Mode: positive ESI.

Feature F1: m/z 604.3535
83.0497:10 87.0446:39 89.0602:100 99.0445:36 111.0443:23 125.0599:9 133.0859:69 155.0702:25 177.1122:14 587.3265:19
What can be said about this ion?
C26H54NO14+; most likely C26H50O14 as [M+NH4]+. No structure assigned. Eluted at 263 s.
Assigned peaks: 177.1122: C8H17O4+; 155.0702: C8H11O3+; 133.0859: C6H13O3+; 125.0599: C7H9O2+; 111.0443: C6H7O2+; 99.0445: C5H7O2+; 89.0602: C4H9O2+; 87.0446: C4H7O2+; 83.0497: C5H7O+

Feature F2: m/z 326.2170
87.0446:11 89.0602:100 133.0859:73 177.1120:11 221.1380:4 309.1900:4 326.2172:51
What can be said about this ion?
C14H32NO7+; most likely C14H28O7 as [M+NH4]+. No structure assigned. Eluted at 240 s.
Assigned peaks: 326.2172: precursor; 221.1380: C10H21O5+; 177.1120: C8H17O4+; 133.0859: C6H13O3+; 89.0602: C4H9O2+; 87.0446: C4H7O2+
Ranked candidates: 21-Crown-7, C1COCCOCCOCCOCCOCCOCCO1 as [M+NH4]+: 0.45; C=COCCOCCOCCOCCOCCOCCO as [M+NH4]+: 0.12; 2-methyl-1,3,6,9,12,15,18-heptaoxacycloicosane, CC1OCCOCCOCCOCCOCCOCCO1 as [M+NH4]+: 0.07; NCCOCCOCCOCCOCCOCCOCCO as [M+H]+: 0.03; not listed: 0.33

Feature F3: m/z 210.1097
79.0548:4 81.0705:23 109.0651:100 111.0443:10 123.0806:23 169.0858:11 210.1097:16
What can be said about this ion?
The ion is C9H17NNaO3+. Another ion of the same compound would help confirm this. Eluted at 244 s.
Assigned peaks: 210.1097: precursor; 169.0858: C9H13O3+; 111.0443: C6H7O2+; 109.0651: C7H9O+; 81.0705: C6H9+; 79.0548: C6H7+

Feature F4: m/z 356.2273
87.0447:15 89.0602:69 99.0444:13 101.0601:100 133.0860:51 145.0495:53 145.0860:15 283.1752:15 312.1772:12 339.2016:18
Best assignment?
C15H34NO8+; most likely C15H30O8 as [M+NH4]+. No structure assigned. Likely class: Organooxygen compounds. Eluted at 217 s.
Assigned peaks: 339.2016: C15H31O8+; 283.1752: C12H27O7+; 145.0860: C7H13O3+; 145.0495: C6H9O4+; 133.0860: C6H13O3+; 101.0601: C5H9O2+; 99.0444: C5H7O2+; 89.0602: C4H9O2+; 87.0447: C4H7O2+
Ranked candidates for C15H30O8 [M+NH4]+: OCCOCCOCCOCCOCCOCCOCC1CO1: 0.12; O=CCCOCCOCCOCCOCCOCCOCCO (in silico): 0.06; CC(=O)COCCOCCOCCOCCOCCOCCO (in silico): 0.04; not listed: 0.78

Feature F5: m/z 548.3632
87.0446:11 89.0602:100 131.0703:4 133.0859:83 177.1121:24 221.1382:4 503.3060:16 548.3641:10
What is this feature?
C24H54NO12+; most likely C24H50O12 as [M+NH4]+. No structure assigned. Eluted at 256 s.
Assigned peaks: 548.3641: precursor; 503.3060: C22H47O12+; 221.1382: C10H21O5+; 177.1121: C8H17O4+; 133.0859: C6H13O3+; 131.0703: C6H11O3+; 89.0602: C4H9O2+; 87.0446: C4H7O2+
Ranked candidates for C24H50O12 [M+NH4]+: CCOCCOCCOCCOCCOCCOCCOCCOCCOCCOCCOCCO (in silico): 0.13; not listed: 0.87

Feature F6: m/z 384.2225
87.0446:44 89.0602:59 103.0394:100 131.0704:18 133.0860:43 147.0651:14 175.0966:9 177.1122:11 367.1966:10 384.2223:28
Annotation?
C16H34NO9+; most likely C16H30O9 as [M+NH4]+. No structure assigned. Eluted at 261 s.
Assigned peaks: 384.2223: precursor; 367.1966: C16H31O9+; 177.1122: C8H17O4+; 175.0966: C8H15O4+; 147.0651: C6H11O4+; 133.0860: C6H13O3+; 131.0704: C6H11O3+; 103.0394: C4H7O3+; 89.0602: C4H9O2+; 87.0446: C4H7O2+
Ranked candidates for C16H30O9 [M+NH4]+: O=C1COCCOCCOCCOCCOCCOCCOCCO1 (in silico): 0.19; not listed: 0.81

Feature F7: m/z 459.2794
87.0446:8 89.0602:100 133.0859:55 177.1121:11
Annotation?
The ion is C20H43O11+. Eluted at 244 s.
Assigned peaks: 177.1121: C8H17O4+; 133.0859: C6H13O3+; 89.0602: C4H9O2+; 87.0446: C4H7O2+

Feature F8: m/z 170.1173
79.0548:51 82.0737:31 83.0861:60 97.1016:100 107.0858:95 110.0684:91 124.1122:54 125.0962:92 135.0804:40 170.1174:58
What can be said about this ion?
The ion is C9H16NO2+. Eluted at 242 s.
Assigned peaks: 170.1174: precursor; 135.0804: C9H11O+; 125.0962: C8H13O+; 124.1122: C8H14N+; 107.0858: C8H11+; 97.1016: C7H13+; 83.0861: C6H11+; 79.0548: C6H7+
Ranked candidates for C9H17NO3 [M+H-H2O]+: 9-amino-9-oxononanoic acid, NC(=O)CCCCCCCC(=O)O: 0.10; not listed: 0.90

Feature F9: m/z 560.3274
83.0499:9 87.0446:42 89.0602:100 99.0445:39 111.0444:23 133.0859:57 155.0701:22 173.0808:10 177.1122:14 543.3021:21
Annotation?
C24H50NO13+; most likely C24H46O13 as [M+NH4]+. No structure assigned. Eluted at 253 s.
Assigned peaks: 543.3021: C24H47O13+; 177.1122: C8H17O4+; 173.0808: C8H13O4+; 155.0701: C8H11O3+; 133.0859: C6H13O3+; 111.0444: C6H7O2+; 99.0445: C5H7O2+; 89.0602: C4H9O2+; 87.0446: C4H7O2+; 83.0499: C5H7O+

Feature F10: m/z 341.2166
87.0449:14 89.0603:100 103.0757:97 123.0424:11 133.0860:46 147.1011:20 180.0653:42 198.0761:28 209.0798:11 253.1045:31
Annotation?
C15H33O8+; most likely C15H32O8 as [M+H]+. No structure assigned. Eluted at 239 s.
Assigned peaks: 147.1011: C7H15O3+; 133.0860: C6H13O3+; 103.0757: C5H11O2+; 89.0603: C4H9O2+; 87.0449: C4H7O2+
Ranked candidates for C15H32O8 [M+H]+: COCCOCCOCCOCCOCCOCCOCCO: 0.44; COCCOCCOCCOCOCCOCCOCCOC: 0.05; not listed: 0.51

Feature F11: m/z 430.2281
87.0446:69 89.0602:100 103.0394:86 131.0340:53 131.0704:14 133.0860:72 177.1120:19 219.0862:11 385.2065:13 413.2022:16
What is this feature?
C17H36NO11+; most likely C17H32O11 as [M+NH4]+. No structure assigned. Eluted at 262 s.
Assigned peaks: 413.2022: C17H33O11+; 385.2065: C16H33O10+; 219.0862: C9H15O6+; 177.1120: C8H17O4+; 133.0860: C6H13O3+; 131.0704: C6H11O3+; 131.0340: C5H7O4+; 103.0394: C4H7O3+; 89.0602: C4H9O2+; 87.0446: C4H7O2+

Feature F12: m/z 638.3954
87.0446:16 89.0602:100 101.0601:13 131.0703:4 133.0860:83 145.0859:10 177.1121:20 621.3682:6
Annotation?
Level 3: related to the [M+NH4]+ ion of HO-PEG13-OH, OCCOCCOCCOCCOCCOCCOCCOCCOCCOCCOCCOCCOCCO, with +CH2O (+30.0106 Da). (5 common, 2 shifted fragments) Likely C27H56O15, observed as [M+NH4]+. Treat the relationship as a lead only. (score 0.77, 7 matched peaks). Eluted at 261 s.
Assigned peaks: 177.1121: C8H17O4+; 133.0860: C6H13O3+; 89.0602: C4H9O2+; 87.0446: C4H7O2+

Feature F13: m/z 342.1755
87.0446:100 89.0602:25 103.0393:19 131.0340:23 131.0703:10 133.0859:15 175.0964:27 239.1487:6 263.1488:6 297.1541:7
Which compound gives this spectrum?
Tentative composition C13H28NO9+. Eluted at 226 s.
Assigned peaks: 297.1541: C12H25O8+; 263.1488: C12H23O6+; 239.1487: C10H23O6+; 175.0964: C8H15O4+; 133.0859: C6H13O3+; 131.0703: C6H11O3+; 131.0340: C5H7O4+; 103.0393: C4H7O3+; 89.0602: C4H9O2+; 87.0446: C4H7O2+

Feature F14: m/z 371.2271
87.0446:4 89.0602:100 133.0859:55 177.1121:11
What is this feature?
The ion is C16H35O9+. Eluted at 214 s.
Assigned peaks: 177.1121: C8H17O4+; 133.0859: C6H13O3+; 89.0602: C4H9O2+; 87.0446: C4H7O2+

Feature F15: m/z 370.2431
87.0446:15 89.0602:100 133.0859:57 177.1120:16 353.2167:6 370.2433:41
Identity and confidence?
C16H36NO8+; most likely C16H32O8 as [M+NH4]+. No structure assigned. Eluted at 257 s.
Assigned peaks: 370.2433: precursor; 353.2167: C16H33O8+; 177.1120: C8H17O4+; 133.0859: C6H13O3+; 89.0602: C4H9O2+; 87.0446: C4H7O2+
Ranked candidates: 1,4,7,10,13,16,19,22-octaoxacyclotetracosane, C1COCCOCCOCCOCCOCCOCCOCCO1 as [M+NH4]+: 0.35; NCCOCCOCCOCCOCCOCCOCCOCCO as [M+H]+: 0.04; not listed: 0.61

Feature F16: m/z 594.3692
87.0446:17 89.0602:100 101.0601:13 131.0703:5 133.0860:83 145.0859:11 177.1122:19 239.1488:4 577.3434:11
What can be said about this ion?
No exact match. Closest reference: dodecaethylene glycol, OCCOCCOCCOCCOCCOCCOCCOCCOCCOCCOCCOCCO ([M+NH4]+ 564.3590), shifted by +30.0106 (+CH2O). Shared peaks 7, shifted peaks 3. That gives C25H52O14 ([M+NH4]+). The scaffold is a hypothesis. Eluted at 253 s.
Assigned peaks: 577.3434: C25H53O14+; 177.1122: C8H17O4+; 133.0860: C6H13O3+; 131.0703: C6H11O3+; 89.0602: C4H9O2+; 87.0446: C4H7O2+

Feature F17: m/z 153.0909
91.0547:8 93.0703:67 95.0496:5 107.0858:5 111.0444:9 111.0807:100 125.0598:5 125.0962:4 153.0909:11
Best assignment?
The ion is C9H13O2+. Eluted at 253 s.
Assigned peaks: 153.0909: precursor; 125.0962: C8H13O+; 125.0598: C7H9O2+; 111.0807: C7H11O+; 111.0444: C6H7O2+; 107.0858: C8H11+; 95.0496: C6H7O+; 93.0703: C7H9+; 91.0547: C7H7+

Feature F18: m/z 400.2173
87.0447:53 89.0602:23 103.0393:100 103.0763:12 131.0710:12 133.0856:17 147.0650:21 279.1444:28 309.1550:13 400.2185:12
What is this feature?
Tentative composition C16H34NO10+. Eluted at 206 s.
Assigned peaks: 400.2185: precursor; 309.1550: C13H25O8+; 279.1444: C12H23O7+; 147.0650: C6H11O4+; 133.0856: C6H13O3+; 131.0710: C6H11O3+; 103.0763: C5H11O2+; 103.0393: C4H7O3+; 89.0602: C4H9O2+; 87.0447: C4H7O2+

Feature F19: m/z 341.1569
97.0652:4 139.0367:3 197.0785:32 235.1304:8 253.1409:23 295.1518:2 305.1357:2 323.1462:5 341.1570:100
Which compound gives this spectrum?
Tentative composition C15H26NaO7+. Eluted at 261 s.
Assigned peaks: 341.1570: precursor; 323.1462: C15H24NaO6+; 295.1518: C14H24NaO5+; 253.1409: C12H22NaO4+; 235.1304: C12H20NaO3+; 197.0785: C8H14NaO4+; 139.0367: C5H8NaO3+; 97.0652: C6H9O+

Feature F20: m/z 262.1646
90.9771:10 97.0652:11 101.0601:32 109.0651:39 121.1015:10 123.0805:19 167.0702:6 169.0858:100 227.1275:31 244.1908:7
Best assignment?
The ion is C12H24NO5+. Eluted at 207 s.
Assigned peaks: 227.1275: C12H19O4+; 169.0858: C9H13O3+; 167.0702: C9H11O3+; 121.1015: C9H13+; 109.0651: C7H9O+; 101.0601: C5H9O2+; 97.0652: C6H9O+

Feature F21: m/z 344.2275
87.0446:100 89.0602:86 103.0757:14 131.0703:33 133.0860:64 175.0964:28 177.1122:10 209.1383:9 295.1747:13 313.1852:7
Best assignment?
C14H34NO8+; most likely C14H30O8 as [M+NH4]+. No structure assigned. Eluted at 237 s.
Assigned peaks: 209.1383: C9H21O5+; 177.1122: C8H17O4+; 175.0964: C8H15O4+; 133.0860: C6H13O3+; 131.0703: C6H11O3+; 103.0757: C5H11O2+; 89.0602: C4H9O2+; 87.0446: C4H7O2+
Ranked candidates for C14H30O8 [M+NH4]+: heptaethylene glycol, OCCOCCOCCOCCOCCOCCOCCO: 0.18; COC(COCCOCCOCCOCCOCCO)OC (in silico): 0.10; not listed: 0.72

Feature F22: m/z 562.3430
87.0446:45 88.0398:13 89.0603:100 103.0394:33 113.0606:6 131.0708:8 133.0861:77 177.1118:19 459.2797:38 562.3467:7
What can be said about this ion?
C24H52NO13+; most likely C24H48O13 as [M+NH4]+. No structure assigned. Eluted at 262 s.
Assigned peaks: 562.3467: precursor; 459.2797: C20H43O11+; 177.1118: C8H17O4+; 133.0861: C6H13O3+; 131.0708: C6H11O3+; 113.0606: C6H9O2+; 103.0394: C4H7O3+; 89.0603: C4H9O2+; 87.0446: C4H7O2+
Ranked candidates for C24H48O13 [M+NH4]+: COC(=O)CCOCCOCCOCCOCCOCCOCCOCCOCCOCCOCCO: 0.22; O=C(O)CCCOCCOCCOCCOCCOCCOCCOCCOCCOCCOCCO (in silico): 0.04; not listed: 0.74

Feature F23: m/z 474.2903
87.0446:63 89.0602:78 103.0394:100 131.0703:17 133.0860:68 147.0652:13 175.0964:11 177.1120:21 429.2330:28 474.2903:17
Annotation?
C20H44NO11+; most likely C20H40O11 as [M+NH4]+. No structure assigned. Eluted at 234 s.
Assigned peaks: 474.2903: precursor; 429.2330: C18H37O11+; 177.1120: C8H17O4+; 175.0964: C8H15O4+; 147.0652: C6H11O4+; 133.0860: C6H13O3+; 131.0703: C6H11O3+; 103.0394: C4H7O3+; 89.0602: C4H9O2+; 87.0446: C4H7O2+
Ranked candidates for C20H40O11 [M+NH4]+: CCOC(=O)COCCOCCOCCOCCOCCOCCOCCOCCO (in silico): 0.19; not listed: 0.81

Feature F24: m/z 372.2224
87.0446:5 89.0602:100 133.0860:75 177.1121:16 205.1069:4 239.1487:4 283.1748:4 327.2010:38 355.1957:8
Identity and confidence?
C15H34NO9+; most likely C15H30O9 as [M+NH4]+. No structure assigned. Eluted at 237 s.
Assigned peaks: 327.2010: C14H31O8+; 283.1748: C12H27O7+; 239.1487: C10H23O6+; 177.1121: C8H17O4+; 133.0860: C6H13O3+; 89.0602: C4H9O2+; 87.0446: C4H7O2+
Ranked candidates for C15H30O9 [M+NH4]+: O=C(O)CCOCCOCCOCCOCCOCCOCCO: 0.43; COC(=O)COCCOCCOCCOCCOCCOCCO: 0.09; not listed: 0.48

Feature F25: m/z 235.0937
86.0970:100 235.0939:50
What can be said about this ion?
Not annotated. Eluted at 228 s.

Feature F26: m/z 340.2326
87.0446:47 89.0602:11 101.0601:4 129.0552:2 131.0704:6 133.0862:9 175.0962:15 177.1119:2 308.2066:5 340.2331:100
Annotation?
The ion is C15H34NO7+. Another ion of the same compound would help confirm this. Eluted at 235 s.
Assigned peaks: 340.2331: precursor; 308.2066: C14H30NO6+; 177.1119: C8H17O4+; 175.0962: C8H15O4+; 133.0862: C6H13O3+; 131.0704: C6H11O3+; 129.0552: C6H9O3+; 101.0601: C5H9O2+; 89.0602: C4H9O2+; 87.0446: C4H7O2+

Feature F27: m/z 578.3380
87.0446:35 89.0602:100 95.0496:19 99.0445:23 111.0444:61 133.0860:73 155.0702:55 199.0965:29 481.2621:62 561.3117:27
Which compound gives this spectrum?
C24H52NO14+; most likely C24H48O14 as [M+NH4]+. No structure assigned. Eluted at 221 s.
Assigned peaks: 561.3117: C24H49O14+; 199.0965: C10H15O4+; 155.0702: C8H11O3+; 133.0860: C6H13O3+; 111.0444: C6H7O2+; 99.0445: C5H7O2+; 95.0496: C6H7O+; 89.0602: C4H9O2+; 87.0446: C4H7O2+

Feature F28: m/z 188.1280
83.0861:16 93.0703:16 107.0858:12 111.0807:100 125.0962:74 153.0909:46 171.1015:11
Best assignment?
The ion is C9H18NO3+. Eluted at 251 s.
Assigned peaks: 171.1015: C9H15O3+; 153.0909: C9H13O2+; 125.0962: C8H13O+; 111.0807: C7H11O+; 107.0858: C8H11+; 93.0703: C7H9+; 83.0861: C6H11+

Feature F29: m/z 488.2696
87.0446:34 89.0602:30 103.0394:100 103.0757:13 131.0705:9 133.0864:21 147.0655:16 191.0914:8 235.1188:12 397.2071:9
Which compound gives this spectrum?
C20H42NO12+; most likely C20H38O12 as [M+NH4]+. No structure assigned. Likely class: Carboxylic acids and derivatives. Eluted at 241 s.
Assigned peaks: 397.2071: C17H33O10+; 235.1188: C10H19O6+; 191.0914: C8H15O5+; 147.0655: C6H11O4+; 133.0864: C6H13O3+; 131.0705: C6H11O3+; 103.0757: C5H11O2+; 103.0394: C4H7O3+; 89.0602: C4H9O2+; 87.0446: C4H7O2+
Ranked candidates for C20H38O12 [M+NH4]+: COC(=O)CCOCCOCCOCCOCCOCCOCCOCCOCC(=O)O: 0.25; CC(=O)OCCOCCOCCOCCOCCOCCOCCOCCOCC(=O)O: 0.17; O=CCOCCOCCOCCOCCOCCOCCOCCOCCOCC(=O)O (in silico): 0.03; not listed: 0.55

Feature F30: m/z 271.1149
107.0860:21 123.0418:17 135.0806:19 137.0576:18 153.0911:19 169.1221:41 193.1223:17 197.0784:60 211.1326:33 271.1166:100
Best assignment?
C11H20NaO6+; most likely C11H20O6 as [M+Na]+. No structure assigned. Eluted at 262 s.
Assigned peaks: 271.1166: precursor; 197.0784: C8H14NaO4+; 169.1221: C10H17O2+; 153.0911: C9H13O2+; 137.0576: C6H10NaO2+; 135.0806: C9H11O+; 123.0418: C5H8NaO2+; 107.0860: C8H11+

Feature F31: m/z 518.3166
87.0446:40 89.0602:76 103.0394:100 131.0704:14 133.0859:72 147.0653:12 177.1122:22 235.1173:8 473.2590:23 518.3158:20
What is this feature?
C22H48NO12+; most likely C22H44O12 as [M+NH4]+. No structure assigned. Likely class: Carboxylic acids and derivatives. Eluted at 248 s.
Assigned peaks: 518.3158: precursor; 473.2590: C20H41O12+; 235.1173: C10H19O6+; 177.1122: C8H17O4+; 147.0653: C6H11O4+; 133.0859: C6H13O3+; 131.0704: C6H11O3+; 103.0394: C4H7O3+; 89.0602: C4H9O2+; 87.0446: C4H7O2+
Ranked candidates for C22H44O12 [M+NH4]+: CCOC(=O)COCCOCCOCCOCCOCCOCCOCCOCCOCCO (in silico): 0.20; COC(=O)CCOCCOCCOCCOCCOCCOCCOCCOCCOCCO: 0.03; not listed: 0.77

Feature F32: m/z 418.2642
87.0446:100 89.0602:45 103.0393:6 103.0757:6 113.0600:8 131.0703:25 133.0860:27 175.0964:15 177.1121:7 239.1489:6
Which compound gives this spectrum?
C17H40NO10+; most likely C17H36O10 as [M+NH4]+. No structure assigned. Eluted at 225 s.
Assigned peaks: 239.1489: C10H23O6+; 177.1121: C8H17O4+; 175.0964: C8H15O4+; 133.0860: C6H13O3+; 131.0703: C6H11O3+; 113.0600: C6H9O2+; 103.0757: C5H11O2+; 103.0393: C4H7O3+; 89.0602: C4H9O2+; 87.0446: C4H7O2+

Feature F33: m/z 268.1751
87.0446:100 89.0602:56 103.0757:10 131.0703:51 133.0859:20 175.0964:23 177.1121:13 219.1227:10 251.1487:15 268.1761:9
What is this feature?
C11H26NO6+; most likely C11H22O6 as [M+NH4]+. No structure assigned. Eluted at 210 s.
Assigned peaks: 268.1761: precursor; 251.1487: C11H23O6+; 219.1227: C10H19O5+; 177.1121: C8H17O4+; 175.0964: C8H15O4+; 133.0859: C6H13O3+; 131.0703: C6H11O3+; 103.0757: C5H11O2+; 89.0602: C4H9O2+; 87.0446: C4H7O2+
Ranked candidates for C11H22O6 [M+NH4]+: COCCOCCOCCOCCOCC=O: 0.22; methyl 3-[2-[2-(2-methoxyethoxy)ethoxy]ethoxy]propanoate, COCCOCCOCCOCCC(=O)OC: 0.14; not listed: 0.64

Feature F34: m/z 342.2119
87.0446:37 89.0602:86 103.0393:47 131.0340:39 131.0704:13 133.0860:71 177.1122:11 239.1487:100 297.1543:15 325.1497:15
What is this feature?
The ion is C14H32NO8+. Eluted at 222 s.
Assigned peaks: 297.1543: C12H25O8+; 239.1487: C10H23O6+; 177.1122: C8H17O4+; 133.0860: C6H13O3+; 131.0704: C6H11O3+; 131.0340: C5H7O4+; 103.0393: C4H7O3+; 89.0602: C4H9O2+; 87.0446: C4H7O2+

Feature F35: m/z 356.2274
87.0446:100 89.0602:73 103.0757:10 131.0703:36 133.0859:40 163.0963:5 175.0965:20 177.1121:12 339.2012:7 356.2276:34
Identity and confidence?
C15H34NO8+; most likely C15H30O8 as [M+NH4]+. No structure assigned. Eluted at 257 s.
Assigned peaks: 356.2276: precursor; 339.2012: C15H31O8+; 177.1121: C8H17O4+; 175.0965: C8H15O4+; 163.0963: C7H15O4+; 133.0859: C6H13O3+; 131.0703: C6H11O3+; 103.0757: C5H11O2+; 89.0602: C4H9O2+; 87.0446: C4H7O2+
Ranked candidates for C15H30O8 [M+NH4]+: COCCOCCOCCOCCOCCOCCC(=O)OC: 0.40; COCCOCCOCCOCCOCCOCCOCC=O: 0.04; not listed: 0.56

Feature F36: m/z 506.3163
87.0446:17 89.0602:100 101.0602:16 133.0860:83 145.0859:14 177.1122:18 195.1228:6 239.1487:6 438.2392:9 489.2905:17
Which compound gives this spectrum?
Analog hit: undecaethylene glycol | OCCOCCOCCOCCOCCOCCOCCOCCOCCOCCOCCO | [M+NH4]+ | delta -14.0157 | -CH2. (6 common, 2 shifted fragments) So [M+NH4]+ of C21H44O12. Treat the relationship as a lead only. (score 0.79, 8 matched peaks). Eluted at 229 s.
Assigned peaks: 489.2905: C21H45O12+; 177.1122: C8H17O4+; 133.0860: C6H13O3+; 89.0602: C4H9O2+; 87.0446: C4H7O2+

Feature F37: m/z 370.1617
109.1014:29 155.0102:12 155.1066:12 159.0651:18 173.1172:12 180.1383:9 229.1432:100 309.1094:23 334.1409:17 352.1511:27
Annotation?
The ion is C14H29NO8P+. Likely class: Glycerophospholipids. Eluted at 243 s.
Assigned peaks: 229.1432: C12H21O4+; 180.1383: C11H18NO+; 173.1172: C9H17O3+; 159.0651: C7H11O4+; 155.1066: C9H15O2+; 155.0102: C3H8O5P+; 109.1014: C8H13+

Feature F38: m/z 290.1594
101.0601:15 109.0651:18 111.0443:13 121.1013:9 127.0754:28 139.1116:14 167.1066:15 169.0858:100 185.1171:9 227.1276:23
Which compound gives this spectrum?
The ion is C13H24NO6+. Eluted at 232 s.
Assigned peaks: 227.1276: C12H19O4+; 185.1171: C10H17O3+; 169.0858: C9H13O3+; 167.1066: C10H15O2+; 139.1116: C9H15O+; 127.0754: C7H11O2+; 121.1013: C9H13+; 111.0443: C6H7O2+; 109.0651: C7H9O+; 101.0601: C5H9O2+

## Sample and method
MS platform: Q Exactive
Study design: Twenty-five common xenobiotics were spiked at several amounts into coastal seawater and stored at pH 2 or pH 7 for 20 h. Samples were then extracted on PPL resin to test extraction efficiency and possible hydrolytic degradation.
Run type: blank
Data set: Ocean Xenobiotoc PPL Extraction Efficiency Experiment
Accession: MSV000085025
